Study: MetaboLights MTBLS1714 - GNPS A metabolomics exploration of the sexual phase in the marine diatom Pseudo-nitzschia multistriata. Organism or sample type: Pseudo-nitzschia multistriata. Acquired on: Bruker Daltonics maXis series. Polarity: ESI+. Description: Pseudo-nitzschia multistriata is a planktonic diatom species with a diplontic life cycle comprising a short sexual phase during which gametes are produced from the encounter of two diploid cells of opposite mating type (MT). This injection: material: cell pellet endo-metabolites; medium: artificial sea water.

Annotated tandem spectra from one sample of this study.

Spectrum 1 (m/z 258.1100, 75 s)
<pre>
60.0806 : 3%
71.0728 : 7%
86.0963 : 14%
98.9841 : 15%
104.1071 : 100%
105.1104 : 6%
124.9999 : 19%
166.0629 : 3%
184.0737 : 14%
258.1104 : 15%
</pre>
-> C8H20NO6P, seen as [M+H]+. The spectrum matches Glycero-3-phosphocholine, C[N+](C)(C)CCOP(=O)([O-])OCC(O)CO (MSI level 2).
Peaks: 60.0806 = C3H10N+ | 86.0963 = C5H12N+ | 98.9841 = H4O4P+ | 104.1071 = C5H14NO+ | 124.9999 = C2H6O4P+ | 184.0737 = C5H15NO4P+ (C3H6O2 lost) | 258.1104 = C8H21NO6P+ precursor

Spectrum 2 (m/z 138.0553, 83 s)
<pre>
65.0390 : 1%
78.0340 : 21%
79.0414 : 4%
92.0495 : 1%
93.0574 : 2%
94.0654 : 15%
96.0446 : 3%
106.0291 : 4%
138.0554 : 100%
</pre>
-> Neutral formula C7H7NO2 ([M+H]+); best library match Homarine, SMILES C[n+]1ccccc1C(=O)[O-].
Peaks: 65.0390 = C5H5+ (C2H3NO2 lost) | 78.0340 = C5H4N+ (C2H4O2 lost) | 79.0414 = C5H5N+• | 92.0495 = C6H6N+ (CH2O2 lost) | 93.0574 = C6H7N+• | 94.0654 = C6H8N+ (CO2 lost) | 106.0291 = C6H4NO+ (CH4O lost) | 138.0554 = C7H8NO2+ precursor

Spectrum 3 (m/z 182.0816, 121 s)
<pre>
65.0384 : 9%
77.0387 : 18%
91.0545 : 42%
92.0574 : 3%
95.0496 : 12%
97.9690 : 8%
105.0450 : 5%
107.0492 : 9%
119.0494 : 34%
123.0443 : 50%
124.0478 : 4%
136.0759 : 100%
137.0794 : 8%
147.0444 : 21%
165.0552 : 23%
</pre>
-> Tyrosine, C9H11NO3, [M+H]+, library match (level 2). SMILES c1cc(O)ccc1CC(N)C(=O)O.
Peaks: 65.0384 = C5H5+ | 77.0387 = C6H5+ | 91.0545 = C7H7+ (C2H5NO3 lost) | 95.0496 = C6H7O+ (C3H5NO2 lost) | 107.0492 = C7H7O+ (C2H5NO2 lost) | 119.0494 = C8H7O+ (CH5NO2 lost) | 123.0443 = C7H7O2+ (C2H5NO lost) | 136.0759 = C8H10NO+ (CH2O2 lost) | 147.0444 = C9H7O2+ (H2O + NH3 lost) | 165.0552 = C9H9O3+ (NH3 lost)

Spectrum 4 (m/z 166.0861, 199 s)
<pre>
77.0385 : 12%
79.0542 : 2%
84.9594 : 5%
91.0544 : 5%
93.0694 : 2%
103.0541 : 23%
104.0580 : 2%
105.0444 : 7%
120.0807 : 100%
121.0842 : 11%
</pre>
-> Phenylalanine, NC(Cc1ccccc1)C(=O)O; C9H11NO2, [M+H]+. No standard was run. Likely class: Carboxylic acids and derivatives.
Ranked candidates for C9H11NO2 [M+H]+: Phenylalanine, NC(Cc1ccccc1)C(=O)O, p=0.93 | something else, p=0.07
Peaks: 77.0385 = C6H5+ phenyl | 91.0544 = C7H7+ benzyl/tropylium | 103.0541 = C8H7+ (CH5NO2 lost) | 120.0807 = C8H10N+ phenylalanine immonium

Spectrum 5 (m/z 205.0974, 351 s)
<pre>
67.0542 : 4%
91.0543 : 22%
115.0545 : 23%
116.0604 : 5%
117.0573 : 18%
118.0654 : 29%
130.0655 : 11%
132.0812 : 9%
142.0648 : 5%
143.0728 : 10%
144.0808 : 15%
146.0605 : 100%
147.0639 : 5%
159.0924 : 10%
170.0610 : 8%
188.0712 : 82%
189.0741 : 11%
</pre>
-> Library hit: Tryptophan; C11H12N2O2; [M+H]+; c1cccc2c(CC(N)C(=O)O)c[nH]c12.
Peaks: 91.0543 = C7H7+ | 115.0545 = C9H7+ (C2H6N2O2 lost) | 117.0573 = C8H7N+• | 118.0654 = C8H8N+ (C3H5NO2 lost) | 130.0655 = C9H8N+ indolylmethyl (quinolinium) | 132.0812 = C9H10N+ (C2H3NO2 lost) | 142.0648 = C10H8N+ (CH5NO2 lost) | 143.0728 = C10H9N+• | 144.0808 = C10H10N+ (CH3NO2 lost) | 146.0605 = C9H8NO+ (C2H5NO lost) | 159.0924 = C10H11N2+ tryptophan immonium | 170.0610 = C11H8NO+ (H2O + NH3 lost) | 188.0712 = C11H10NO2+ (NH3 lost)

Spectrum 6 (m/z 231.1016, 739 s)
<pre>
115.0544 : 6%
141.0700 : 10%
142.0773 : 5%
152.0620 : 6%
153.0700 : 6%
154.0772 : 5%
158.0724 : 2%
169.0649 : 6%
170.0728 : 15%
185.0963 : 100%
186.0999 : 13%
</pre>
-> Likely formula C14H14O3 ([M+H]+, ion C14H15O3+).
Peaks: 115.0544 = C9H7+ | 141.0700 = C11H9+ (C3H6O3 lost) | 153.0700 = C12H9+ (C2H6O3 lost) | 169.0649 = C12H9O+ (C2H6O2 lost) | 170.0728 = C12H10O+• | 185.0963 = C13H13O+ (CH2O2 lost)

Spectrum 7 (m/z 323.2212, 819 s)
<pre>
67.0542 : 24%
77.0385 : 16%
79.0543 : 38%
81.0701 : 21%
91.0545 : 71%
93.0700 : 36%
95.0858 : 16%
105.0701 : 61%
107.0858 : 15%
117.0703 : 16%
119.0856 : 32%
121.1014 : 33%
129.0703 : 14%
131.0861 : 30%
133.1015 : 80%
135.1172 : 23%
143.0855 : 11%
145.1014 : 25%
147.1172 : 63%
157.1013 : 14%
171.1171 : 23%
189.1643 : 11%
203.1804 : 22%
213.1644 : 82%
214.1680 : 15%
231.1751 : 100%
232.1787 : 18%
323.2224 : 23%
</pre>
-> Ion formula C19H31O4+; adduct and structure open.
Peaks: 67.0542 = C5H7+ | 77.0385 = C6H5+ | 79.0543 = C6H7+ | 81.0701 = C6H9+ | 91.0545 = C7H7+ | 93.0700 = C7H9+ | 95.0858 = C7H11+ | 105.0701 = C8H9+ | 107.0858 = C8H11+ | 117.0703 = C9H9+ | 119.0856 = C9H11+ | 121.1014 = C9H13+ | 129.0703 = C10H9+ | 131.0861 = C10H11+ | 133.1015 = C10H13+ | 135.1172 = C10H15+ | 143.0855 = C11H11+ | 145.1014 = C11H13+ | 147.1172 = C11H15+ | 157.1013 = C12H13+ | 171.1171 = C13H15+ | 189.1643 = C14H21+ | 203.1804 = C15H23+ | 213.1644 = C16H21+ | 231.1751 = C16H23O+ (C3H8O3 lost) | 323.2224 = C19H31O4+ precursor

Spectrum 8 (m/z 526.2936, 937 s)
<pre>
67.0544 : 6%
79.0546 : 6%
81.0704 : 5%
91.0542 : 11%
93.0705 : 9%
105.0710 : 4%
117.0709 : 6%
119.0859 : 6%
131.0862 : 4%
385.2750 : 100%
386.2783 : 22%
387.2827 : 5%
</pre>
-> [M+H]+ of LPE 22:6, C27H44NO7P (rule-based lipid annotation).
Peaks: 67.0544 = C5H7+ | 79.0546 = C6H7+ | 81.0704 = C6H9+ | 91.0542 = C7H7+ | 93.0705 = C7H9+ | 117.0709 = C9H9+ | 119.0859 = C9H11+ | 131.0862 = C10H11+ | 385.2750 = C25H37O3+

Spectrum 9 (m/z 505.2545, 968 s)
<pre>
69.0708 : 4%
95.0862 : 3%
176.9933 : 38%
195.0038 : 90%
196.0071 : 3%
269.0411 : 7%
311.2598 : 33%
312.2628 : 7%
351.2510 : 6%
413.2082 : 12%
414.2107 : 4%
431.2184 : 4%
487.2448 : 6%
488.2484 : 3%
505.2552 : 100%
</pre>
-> Lipid LPG 16:1 (C22H43O9P, [M+Na]+); chains and positions are not fixed.
Peaks: 69.0708 = C5H9+ | 176.9933 = C3H7NaO5P+ | 195.0038 = C3H9NaO6P+ | 311.2598 = C19H35O3+ | 351.2510 = C19H36NaO4+ | 487.2448 = C22H41NaO8P+ (H2O lost) | 505.2552 = C22H43NaO9P+ precursor

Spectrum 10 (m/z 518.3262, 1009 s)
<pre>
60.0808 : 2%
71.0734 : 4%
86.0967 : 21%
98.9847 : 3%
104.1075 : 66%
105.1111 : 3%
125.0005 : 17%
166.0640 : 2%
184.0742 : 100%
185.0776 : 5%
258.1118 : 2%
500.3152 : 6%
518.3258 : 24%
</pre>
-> LPC 18:3, C26H48NO7P, [M+H]+; lysophosphatidylcholine by its class-specific fragments.
Peaks: 86.0967 = C5H12N+ | 104.1075 = C5H14NO+ | 125.0005 = C2H6O4P+ | 184.0742 = C5H15NO4P+ | 500.3152 = C26H47NO6P+ (H2O lost) | 518.3258 = C26H49NO7P+ precursor

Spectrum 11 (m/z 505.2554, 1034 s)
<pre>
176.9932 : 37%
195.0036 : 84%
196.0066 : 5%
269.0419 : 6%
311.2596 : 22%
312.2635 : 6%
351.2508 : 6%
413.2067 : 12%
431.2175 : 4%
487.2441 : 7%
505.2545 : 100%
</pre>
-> Lipid LPG 16:1 (C22H43O9P, [M+Na]+); chains and positions are not fixed.
Peaks: 176.9932 = C3H7NaO5P+ | 195.0036 = C3H9NaO6P+ | 311.2596 = C19H35O3+ | 351.2508 = C19H36NaO4+ | 413.2067 = C19H35NaO6P+ (C3H8O3 lost) | 431.2175 = C19H37NaO7P+ (C3H6O2 lost) | 487.2441 = C22H41NaO8P+ (H2O lost) | 505.2545 = C22H43NaO9P+ precursor

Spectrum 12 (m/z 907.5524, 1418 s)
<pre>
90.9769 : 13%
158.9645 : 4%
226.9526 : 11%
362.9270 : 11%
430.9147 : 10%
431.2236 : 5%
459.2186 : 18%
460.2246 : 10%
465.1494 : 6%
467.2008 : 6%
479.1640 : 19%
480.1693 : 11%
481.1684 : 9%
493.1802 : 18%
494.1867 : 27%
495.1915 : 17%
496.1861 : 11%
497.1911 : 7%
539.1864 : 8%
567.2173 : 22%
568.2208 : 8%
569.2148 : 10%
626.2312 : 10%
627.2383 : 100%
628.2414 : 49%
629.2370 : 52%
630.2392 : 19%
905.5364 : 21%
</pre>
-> No confident match or formula.

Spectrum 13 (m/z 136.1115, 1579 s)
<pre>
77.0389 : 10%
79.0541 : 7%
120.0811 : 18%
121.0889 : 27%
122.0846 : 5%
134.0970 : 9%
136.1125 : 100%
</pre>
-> Ion formula C9H14N+; adduct and structure open.
Peaks: 77.0389 = C6H5+ (C3H9N lost) | 79.0541 = C6H7+ (C3H7N lost) | 120.0811 = C8H10N+ (CH4 lost) | 121.0889 = C8H11N+• | 136.1125 = C9H14N+ precursor

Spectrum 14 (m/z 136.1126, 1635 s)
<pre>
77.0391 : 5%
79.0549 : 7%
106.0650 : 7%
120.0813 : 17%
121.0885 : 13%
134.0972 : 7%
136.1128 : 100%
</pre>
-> Ion formula C9H14N+; adduct and structure open.
Peaks: 77.0391 = C6H5+ (C3H9N lost) | 79.0549 = C6H7+ (C3H7N lost) | 106.0650 = C7H8N+ (C2H6 lost) | 120.0813 = C8H10N+ (CH4 lost) | 121.0885 = C8H11N+• | 136.1128 = C9H14N+ precursor
